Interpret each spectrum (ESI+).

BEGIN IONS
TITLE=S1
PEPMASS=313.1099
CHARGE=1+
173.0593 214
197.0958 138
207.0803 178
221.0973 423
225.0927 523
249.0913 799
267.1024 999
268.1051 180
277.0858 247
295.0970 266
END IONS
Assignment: Likely formula C18H16O5 ([M+H]+, ion C18H17O5+). Estimated probability 0.91. Retention time: 4.7 min.
Peaks:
  173.0593 C11H9O2+ (C7H8O3 lost)
  197.0958 C14H13O+ (C4H4O4 lost)
  207.0803 C15H11O+ (C3H6O4 lost)
  221.0973 C16H13O+ (C2H4O4 lost)
  249.0913 C17H13O2+ (CH2O2 + H2O lost)
  267.1024 C17H15O3+ (CH2O2 lost)
  277.0858 C18H13O3+ (2 H2O lost)
  295.0970 C18H15O4+ (H2O lost)

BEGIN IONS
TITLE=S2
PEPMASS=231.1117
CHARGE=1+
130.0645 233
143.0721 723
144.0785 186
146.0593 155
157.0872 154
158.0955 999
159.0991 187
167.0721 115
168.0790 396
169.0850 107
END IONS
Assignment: Formula C13H14N2O2, ion [M+H]+. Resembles Tetrahydroharman-3-carboxylic acid (CC1NC(C(=O)O)Cc2c1[nH]c1ccccc21) but not peak for peak; possibly an isomer. Class: Alkaloids and derivatives > Harmala alkaloids. Retention time: 2.2 min.
Peaks:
  130.0645 C9H8N+ (C4H7NO2 lost)
  146.0593 C9H8NO+ (C4H7NO lost)
  158.0955 C11H12N+ (C2H3NO2 lost)
  168.0790 C12H10N+ (CH5NO2 lost)

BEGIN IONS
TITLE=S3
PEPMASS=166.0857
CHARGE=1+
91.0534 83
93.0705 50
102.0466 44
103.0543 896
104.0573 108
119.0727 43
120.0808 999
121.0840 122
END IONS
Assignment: Phenylalanine, NC(Cc1ccccc1)C(=O)O; C9H11NO2, [M+H]+. No standard was run. Likely class: Carboxylic acids and derivatives. Estimated probability 0.92. Retention time: 0.6 min.
Peaks:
  91.0534 C7H7+ benzyl/tropylium
  93.0705 C7H9+ (piece *Cc1ccccc1)
  103.0543 C8H7+ (CH5NO2 lost)
  120.0808 C8H10N+ phenylalanine immonium
Chance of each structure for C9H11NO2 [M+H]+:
  Phenylalanine, NC(Cc1ccccc1)C(=O)O, p=0.92
  other, p=0.08

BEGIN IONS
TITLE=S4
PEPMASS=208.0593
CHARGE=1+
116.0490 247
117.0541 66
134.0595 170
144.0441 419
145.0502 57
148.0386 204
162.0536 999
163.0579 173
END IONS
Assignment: Likely formula C10H9NO4 ([M+H]+, ion C10H10NO4+). Likely class: Indoles and derivatives. Estimated probability 0.97. Retention time: 2.0 min.
Peaks:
  116.0490 C8H6N+ (C2H4O4 lost)
  134.0595 C8H8NO+ (C2H2O3 lost)
  144.0441 C9H6NO+ (CH2O2 + H2O lost)
  148.0386 C8H6NO2+ (C2H4O2 lost)
  162.0536 C9H8NO2+ (CH2O2 lost)
Chance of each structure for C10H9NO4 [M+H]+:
  2-(7-hydroxy-2-oxo-1,3-dihydroindol-3-yl)acetic acid, O=C(O)CC1C(=O)Nc2c(O)cccc21, p=0.14
  2-(6-hydroxy-2-oxo-1,3-dihydroindol-3-yl)acetic acid, O=C(O)CC1C(=O)Nc2cc(O)ccc21, p=0.05
  2-(5-hydroxy-2-oxo-1,3-dihydroindol-3-yl)acetic acid, O=C(O)CC1C(=O)Nc2ccc(O)cc21 (in silico), p=0.03
  other, p=0.78

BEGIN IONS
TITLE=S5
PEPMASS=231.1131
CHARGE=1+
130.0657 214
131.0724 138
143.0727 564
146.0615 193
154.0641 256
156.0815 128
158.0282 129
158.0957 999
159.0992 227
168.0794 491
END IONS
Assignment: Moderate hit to Tetrahydroharman-3-carboxylic acid, O=C(O)C1Cc2c([nH]c3ccccc23)C(C)N1; C13H14N2O2 as [M+H]+. The formula is firmer than the structure. Compound class: Harmala alkaloids. Retention time: 2.6 min.
Peaks:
  130.0657 C9H8N+ (C4H7NO2 lost)
  154.0641 C11H8N+ (C2H7NO2 lost)
  156.0815 C11H10N+ (C2H5NO2 lost)
  158.0957 C11H12N+ (C2H3NO2 lost)
  168.0794 C12H10N+ (CH5NO2 lost)

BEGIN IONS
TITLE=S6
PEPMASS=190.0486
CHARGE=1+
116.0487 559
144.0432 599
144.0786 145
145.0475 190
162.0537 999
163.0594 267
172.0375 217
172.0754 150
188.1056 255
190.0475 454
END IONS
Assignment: The ion is C10H8NO3+. Estimated probability 0.98. Retention time: 1.5 min.
Peaks:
  116.0487 C8H6N+ (C2H2O3 lost)
  144.0432 C9H6NO+ (CH2O2 lost)
  162.0537 C9H8NO2+ (CO lost)
  172.0375 C10H6NO2+ (H2O lost)
  190.0475 precursor
Chance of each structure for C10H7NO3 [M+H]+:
  Kynurenic acid, O=C(O)c1cc(=O)c2ccccc2[nH]1, p=0.10
  other, p=0.90

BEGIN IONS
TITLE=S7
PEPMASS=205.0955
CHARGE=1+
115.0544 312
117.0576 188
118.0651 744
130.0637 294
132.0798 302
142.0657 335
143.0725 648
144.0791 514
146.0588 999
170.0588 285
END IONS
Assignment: Level 3: C11H12N2O2 | [M+H]+ | Tryptophan or isomer | O=C(O)C(N)Cc1c[nH]c2ccccc12. Compound class: Organoheterocyclic compounds > Indoles and derivatives. Retention time: 0.9 min.
Peaks:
  115.0544 C9H7+ (C2H6N2O2 lost)
  118.0651 C8H8N+ (C3H5NO2 lost)
  130.0637 C9H8N+ (C2H5NO2 lost)
  132.0798 C9H10N+ (C2H3NO2 lost)
  142.0657 C10H8N+ (CH5NO2 lost)
  144.0791 C10H10N+ (CH3NO2 lost)
  146.0588 C9H8NO+ (C2H5NO lost)
  170.0588 C11H8NO+ (H2O + NH3 lost)

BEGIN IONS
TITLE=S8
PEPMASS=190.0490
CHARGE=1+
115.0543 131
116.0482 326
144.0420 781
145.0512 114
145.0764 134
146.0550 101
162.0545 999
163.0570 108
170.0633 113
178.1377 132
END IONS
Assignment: Likely formula C10H7NO3 ([M+H]+, ion C10H8NO3+). Estimated probability 0.92. Retention time: 2.0 min.
Peaks:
  115.0543 C9H7+ (CHNO3 lost)
  116.0482 C8H6N+ (C2H2O3 lost)
  162.0545 C9H8NO2+ (CO lost)
Chance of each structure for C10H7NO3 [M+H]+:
  Kynurenic acid, O=C(O)c1cc(=O)c2ccccc2[nH]1, p=0.26
  8-hydroxy-2-quinolinecarboxylic acid, O=C(O)c1ccc2cccc(O)c2n1, p=0.05
  other, p=0.69

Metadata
Listed for the study as a whole: Homo sapiens, Rattus norvegicus
Acquired on: maXis
Preparation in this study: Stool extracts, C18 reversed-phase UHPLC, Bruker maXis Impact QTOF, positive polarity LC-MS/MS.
Material: stool
Method: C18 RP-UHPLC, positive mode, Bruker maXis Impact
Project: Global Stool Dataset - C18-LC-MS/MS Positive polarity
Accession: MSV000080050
